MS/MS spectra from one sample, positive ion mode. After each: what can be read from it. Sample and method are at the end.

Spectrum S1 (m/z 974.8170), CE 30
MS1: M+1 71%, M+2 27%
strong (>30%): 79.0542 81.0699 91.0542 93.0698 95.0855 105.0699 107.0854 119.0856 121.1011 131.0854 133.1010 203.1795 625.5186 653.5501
[M+NH4]+ of TG 60:9, C63H104O6 (rule-based lipid annotation). tR 604 s.
Annotated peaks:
  79.0542 C6H7+
  81.0699 C6H9+
  91.0542 C7H7+
  93.0698 C7H9+
  95.0855 C7H11+
  105.0699 C8H9+
  107.0854 C8H11+
  119.0856 C9H11+
  121.1011 C9H13+
  131.0854 C10H11+
  133.1010 C10H13+
  203.1795 C15H23+
  625.5186 C41H69O4+
  653.5501 C43H73O4+

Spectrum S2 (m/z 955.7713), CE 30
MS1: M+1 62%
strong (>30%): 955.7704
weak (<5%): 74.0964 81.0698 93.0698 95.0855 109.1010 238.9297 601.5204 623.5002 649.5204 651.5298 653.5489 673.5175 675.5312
Ion C61H104NaO6+, likely [M+Na]+ of C61H104O6; structure open. Class: Glycerolipids. (p = 0.91). tR 611 s.
Annotated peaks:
  81.0698 C6H9+
  93.0698 C7H9+
  95.0855 C7H11+
  109.1010 C8H13+
  601.5204 C39H69O4+
  623.5002 C39H68NaO4+
  649.5204 C43H69O4+
  675.5312 C43H72NaO4+
  955.7704 precursor

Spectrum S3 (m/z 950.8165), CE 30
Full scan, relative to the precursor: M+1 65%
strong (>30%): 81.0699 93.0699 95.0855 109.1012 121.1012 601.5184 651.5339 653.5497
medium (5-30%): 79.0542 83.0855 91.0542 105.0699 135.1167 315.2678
[M+NH4]+ of TG 58:7, C61H104O6 (rule-based lipid annotation). tR 613 s.
Annotated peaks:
  79.0542 C6H7+
  81.0699 C6H9+
  83.0855 C6H11+
  91.0542 C7H7+
  93.0699 C7H9+
  95.0855 C7H11+
  105.0699 C8H9+
  109.1012 C8H13+
  121.1012 C9H13+
  135.1167 C10H15+
  315.2678 C22H35O+
  601.5184 C39H69O4+
  651.5339 C43H71O4+
  653.5497 C43H73O4+

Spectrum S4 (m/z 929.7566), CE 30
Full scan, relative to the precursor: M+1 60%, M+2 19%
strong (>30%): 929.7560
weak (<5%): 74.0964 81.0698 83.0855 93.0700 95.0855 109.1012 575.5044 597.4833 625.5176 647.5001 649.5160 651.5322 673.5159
Best ion formula, uncertain: C59H102NaO6+. tR 613 s.
Annotated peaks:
  81.0698 C6H9+
  83.0855 C6H11+
  93.0700 C7H9+
  95.0855 C7H11+
  109.1012 C8H13+
  575.5044 C37H67O4+
  647.5001 C41H68NaO4+
  649.5160 C41H70NaO4+
  651.5322 C41H72NaO4+
  673.5159 C43H70NaO4+
  929.7560 precursor

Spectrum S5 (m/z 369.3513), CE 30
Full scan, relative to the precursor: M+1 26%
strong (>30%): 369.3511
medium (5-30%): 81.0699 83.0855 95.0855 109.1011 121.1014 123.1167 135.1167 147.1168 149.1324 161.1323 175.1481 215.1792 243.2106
Ion formula C27H45+; adduct and structure open. (p = 1.00). tR 616 s.
Annotated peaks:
  81.0699 C6H9+
  83.0855 C6H11+
  95.0855 C7H11+
  109.1011 C8H13+
  121.1014 C9H13+
  123.1167 C9H15+
  135.1167 C10H15+
  147.1168 C11H15+
  149.1324 C11H17+
  161.1323 C12H17+
  175.1481 C13H19+ (C14H26 lost)
  215.1792 C16H23+ (C11H22 lost)
  243.2106 C18H27+ (C9H18 lost)
  369.3511 precursor

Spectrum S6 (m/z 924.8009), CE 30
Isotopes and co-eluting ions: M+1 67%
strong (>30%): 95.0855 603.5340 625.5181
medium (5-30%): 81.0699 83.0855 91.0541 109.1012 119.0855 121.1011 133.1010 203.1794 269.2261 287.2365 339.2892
triacylglycerol; TG 56:6; C59H102O6; [M+NH4]+. tR 617 s.
Annotated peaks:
  81.0699 C6H9+
  83.0855 C6H11+
  91.0541 C7H7+
  95.0855 C7H11+
  109.1012 C8H13+
  119.0855 C9H11+
  121.1011 C9H13+
  133.1010 C10H13+
  203.1794 C15H23+
  269.2261 C20H29+
  287.2365 C20H31O+
  339.2892 C21H39O3+
  603.5340 C39H71O4+
  625.5181 C41H69O4+

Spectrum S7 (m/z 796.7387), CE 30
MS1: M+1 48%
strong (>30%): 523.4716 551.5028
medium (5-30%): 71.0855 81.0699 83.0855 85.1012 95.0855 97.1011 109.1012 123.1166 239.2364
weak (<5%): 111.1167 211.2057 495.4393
[M+NH4]+ of TG 46:0, C49H94O6 (rule-based lipid annotation). tR 618 s.
Annotated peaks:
  71.0855 C5H11+
  81.0699 C6H9+
  83.0855 C6H11+
  85.1012 C6H13+
  95.0855 C7H11+
  97.1011 C7H13+
  109.1012 C8H13+
  123.1166 C9H15+
  211.2057 C14H27O+
  239.2364 C16H31O+
  523.4716 C33H63O4+
  551.5028 C35H67O4+

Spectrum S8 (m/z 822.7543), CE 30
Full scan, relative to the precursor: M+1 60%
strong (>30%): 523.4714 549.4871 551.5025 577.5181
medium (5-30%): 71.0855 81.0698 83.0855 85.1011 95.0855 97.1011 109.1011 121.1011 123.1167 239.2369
Lipid: TG 48:1 (C51H96O6, [M+NH4]+). tR 618 s.
Annotated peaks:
  71.0855 C5H11+
  81.0698 C6H9+
  83.0855 C6H11+
  85.1011 C6H13+
  95.0855 C7H11+
  97.1011 C7H13+
  109.1011 C8H13+
  121.1011 C9H13+
  123.1167 C9H15+
  239.2369 C16H31O+
  523.4714 C33H63O4+
  549.4871 C35H65O4+
  551.5025 C35H67O4+
  577.5181 C37H69O4+

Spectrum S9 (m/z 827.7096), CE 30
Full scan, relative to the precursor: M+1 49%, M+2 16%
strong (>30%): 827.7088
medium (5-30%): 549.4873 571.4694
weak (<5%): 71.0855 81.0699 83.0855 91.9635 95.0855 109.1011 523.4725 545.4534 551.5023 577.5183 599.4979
Ion C51H96NaO6+, likely [M+Na]+ of C51H96O6; structure open. Class: Glycerolipids. (p = 0.93). tR 618 s.
Annotated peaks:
  71.0855 C5H11+
  81.0699 C6H9+
  83.0855 C6H11+
  95.0855 C7H11+
  109.1011 C8H13+
  523.4725 C33H63O4+
  545.4534 C33H62NaO4+
  549.4873 C35H65O4+
  571.4694 C35H64NaO4+
  577.5183 C37H69O4+
  827.7088 precursor

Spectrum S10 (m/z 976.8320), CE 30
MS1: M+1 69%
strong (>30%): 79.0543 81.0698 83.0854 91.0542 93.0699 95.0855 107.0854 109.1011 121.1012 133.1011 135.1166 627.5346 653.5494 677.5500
triacylglycerol; TG 60:8; C63H106O6; [M+NH4]+. tR 619 s.
Annotated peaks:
  79.0543 C6H7+
  81.0698 C6H9+
  83.0854 C6H11+
  91.0542 C7H7+
  93.0699 C7H9+
  95.0855 C7H11+
  107.0854 C8H11+
  109.1011 C8H13+
  121.1012 C9H13+
  133.1011 C10H13+
  135.1166 C10H15+
  627.5346 C41H71O4+
  653.5494 C43H73O4+
  677.5500 C45H73O4+

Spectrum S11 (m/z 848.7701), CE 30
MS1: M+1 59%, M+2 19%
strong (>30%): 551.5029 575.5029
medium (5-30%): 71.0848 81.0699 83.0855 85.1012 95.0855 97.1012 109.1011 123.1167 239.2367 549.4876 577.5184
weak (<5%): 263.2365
Lipid: TG 50:2 (C53H98O6, [M+NH4]+). tR 622 s.
Annotated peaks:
  71.0848 C5H11+
  81.0699 C6H9+
  83.0855 C6H11+
  85.1012 C6H13+
  95.0855 C7H11+
  97.1012 C7H13+
  109.1011 C8H13+
  123.1167 C9H15+
  239.2367 C16H31O+
  263.2365 C18H31O+
  549.4876 C35H65O4+
  551.5029 C35H67O4+
  575.5029 C37H67O4+
  577.5184 C37H69O4+

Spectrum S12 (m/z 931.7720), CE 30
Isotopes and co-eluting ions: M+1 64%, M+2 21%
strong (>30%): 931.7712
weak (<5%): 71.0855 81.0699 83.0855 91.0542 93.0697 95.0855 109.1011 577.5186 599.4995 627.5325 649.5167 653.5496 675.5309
Ion C59H104NaO6+, likely [M+Na]+ of C59H104O6; structure open. Class: Glycerolipids. (p = 0.95). tR 633 s.
Annotated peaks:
  71.0855 C5H11+
  81.0699 C6H9+
  83.0855 C6H11+
  91.0542 C7H7+
  93.0697 C7H9+
  95.0855 C7H11+
  109.1011 C8H13+
  577.5186 C37H69O4+
  599.4995 C37H68NaO4+
  627.5325 C39H72NaO4+
  649.5167 C41H70NaO4+
  675.5309 C43H72NaO4+
  931.7712 precursor

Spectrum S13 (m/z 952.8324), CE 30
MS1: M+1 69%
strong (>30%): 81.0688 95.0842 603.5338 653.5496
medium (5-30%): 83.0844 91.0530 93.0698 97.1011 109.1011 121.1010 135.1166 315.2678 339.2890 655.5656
Lipid: TG 58:6 (C61H106O6, [M+NH4]+). tR 634 s.
Annotated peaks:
  93.0698 C7H9+
  97.1011 C7H13+
  109.1011 C8H13+
  121.1010 C9H13+
  135.1166 C10H15+
  315.2678 C22H35O+
  339.2890 C21H39O3+
  603.5338 C39H71O4+
  653.5496 C43H73O4+
  655.5656 C43H75O4+

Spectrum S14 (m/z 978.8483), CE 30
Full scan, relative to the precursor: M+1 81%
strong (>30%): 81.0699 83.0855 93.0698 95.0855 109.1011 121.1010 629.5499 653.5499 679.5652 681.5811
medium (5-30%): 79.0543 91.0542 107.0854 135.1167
Level 3: TG 60:7 | C63H108O6 | [M+NH4]+. tR 636 s.
Annotated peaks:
  79.0543 C6H7+
  81.0699 C6H9+
  83.0855 C6H11+
  91.0542 C7H7+
  93.0698 C7H9+
  95.0855 C7H11+
  107.0854 C8H11+
  109.1011 C8H13+
  121.1010 C9H13+
  135.1167 C10H15+
  629.5499 C41H73O4+
  653.5499 C43H73O4+
  679.5652 C45H75O4+
  681.5811 C45H77O4+

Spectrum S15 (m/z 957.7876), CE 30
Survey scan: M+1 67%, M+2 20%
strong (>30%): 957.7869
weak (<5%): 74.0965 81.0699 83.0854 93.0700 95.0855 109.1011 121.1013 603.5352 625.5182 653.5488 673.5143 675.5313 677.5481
Best ion formula, uncertain: C61H106NaO6+. tR 636 s.
Annotated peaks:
  81.0699 C6H9+
  83.0854 C6H11+
  93.0700 C7H9+
  95.0855 C7H11+
  109.1011 C8H13+
  121.1013 C9H13+
  603.5352 C39H71O4+
  675.5313 C43H72NaO4+
  957.7869 precursor

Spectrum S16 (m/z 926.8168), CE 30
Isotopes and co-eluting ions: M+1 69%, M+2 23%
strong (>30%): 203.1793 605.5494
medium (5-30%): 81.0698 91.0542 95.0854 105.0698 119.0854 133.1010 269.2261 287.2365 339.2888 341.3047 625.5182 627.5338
triacylglycerol; TG 56:5; C59H104O6; [M+NH4]+. tR 640 s.
Annotated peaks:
  81.0698 C6H9+
  91.0542 C7H7+
  95.0854 C7H11+
  105.0698 C8H9+
  119.0854 C9H11+
  133.1010 C10H13+
  203.1793 C15H23+
  269.2261 C20H29+
  287.2365 C20H31O+
  339.2888 C21H39O3+
  341.3047 C21H41O3+
  605.5494 C39H73O4+
  625.5182 C41H69O4+
  627.5338 C41H71O4+

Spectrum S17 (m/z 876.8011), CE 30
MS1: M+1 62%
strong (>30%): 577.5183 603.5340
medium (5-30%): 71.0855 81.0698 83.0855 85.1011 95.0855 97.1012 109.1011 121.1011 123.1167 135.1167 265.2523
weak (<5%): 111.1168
Lipid: TG 52:2 (C55H102O6, [M+NH4]+). tR 643 s.
Annotated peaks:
  71.0855 C5H11+
  81.0698 C6H9+
  83.0855 C6H11+
  85.1011 C6H13+
  95.0855 C7H11+
  97.1012 C7H13+
  109.1011 C8H13+
  111.1168 C8H15+
  121.1011 C9H13+
  123.1167 C9H15+
  135.1167 C10H15+
  265.2523 C18H33O+
  577.5183 C37H69O4+
  603.5340 C39H71O4+

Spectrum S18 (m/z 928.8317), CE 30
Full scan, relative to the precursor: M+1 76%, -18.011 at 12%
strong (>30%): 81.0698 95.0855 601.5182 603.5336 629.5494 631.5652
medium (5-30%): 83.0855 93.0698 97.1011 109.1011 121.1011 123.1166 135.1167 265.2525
Lipid: TG 56:4 (C59H106O6, [M+NH4]+). tR 646 s.
Annotated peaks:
  81.0698 C6H9+
  83.0855 C6H11+
  93.0698 C7H9+
  95.0855 C7H11+
  97.1011 C7H13+
  109.1011 C8H13+
  121.1011 C9H13+
  123.1166 C9H15+
  135.1167 C10H15+
  265.2525 C18H33O+
  601.5182 C39H69O4+
  603.5336 C39H71O4+
  629.5494 C41H73O4+
  631.5652 C41H75O4+

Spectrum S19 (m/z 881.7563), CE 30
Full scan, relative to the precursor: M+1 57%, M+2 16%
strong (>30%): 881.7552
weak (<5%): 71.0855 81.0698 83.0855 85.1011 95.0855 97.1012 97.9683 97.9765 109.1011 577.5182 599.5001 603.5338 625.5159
Ion C55H102NaO6+, likely [M+Na]+ of C55H102O6; structure open. (p = 0.95). tR 646 s.
Annotated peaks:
  71.0855 C5H11+
  81.0698 C6H9+
  83.0855 C6H11+
  85.1011 C6H13+
  95.0855 C7H11+
  97.1012 C7H13+
  109.1011 C8H13+
  577.5182 C37H69O4+
  599.5001 C37H68NaO4+
  625.5159 C39H70NaO4+
  881.7552 precursor

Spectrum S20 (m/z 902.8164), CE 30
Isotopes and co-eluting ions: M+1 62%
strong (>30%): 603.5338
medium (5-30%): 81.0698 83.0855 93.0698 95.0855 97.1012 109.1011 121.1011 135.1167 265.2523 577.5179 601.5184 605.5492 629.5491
Lipid: TG 54:3 (C57H104O6, [M+NH4]+). tR 646 s.
Annotated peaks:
  81.0698 C6H9+
  83.0855 C6H11+
  93.0698 C7H9+
  95.0855 C7H11+
  97.1012 C7H13+
  109.1011 C8H13+
  121.1011 C9H13+
  135.1167 C10H15+
  265.2523 C18H33O+
  577.5179 C37H69O4+
  601.5184 C39H69O4+
  603.5338 C39H71O4+
  605.5492 C39H73O4+
  629.5491 C41H73O4+

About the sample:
Source: Homo sapiens
Instrument: Thermo Q Exactive HF hybrid Orbitrap
Sample metadata: genotype: wild type; method: reversed phase C18, positive mode; mass range: lowmz; treatment: fatty acid supplementation; material: iPSC-derived cardiomyocytes; time: 12 days
Title: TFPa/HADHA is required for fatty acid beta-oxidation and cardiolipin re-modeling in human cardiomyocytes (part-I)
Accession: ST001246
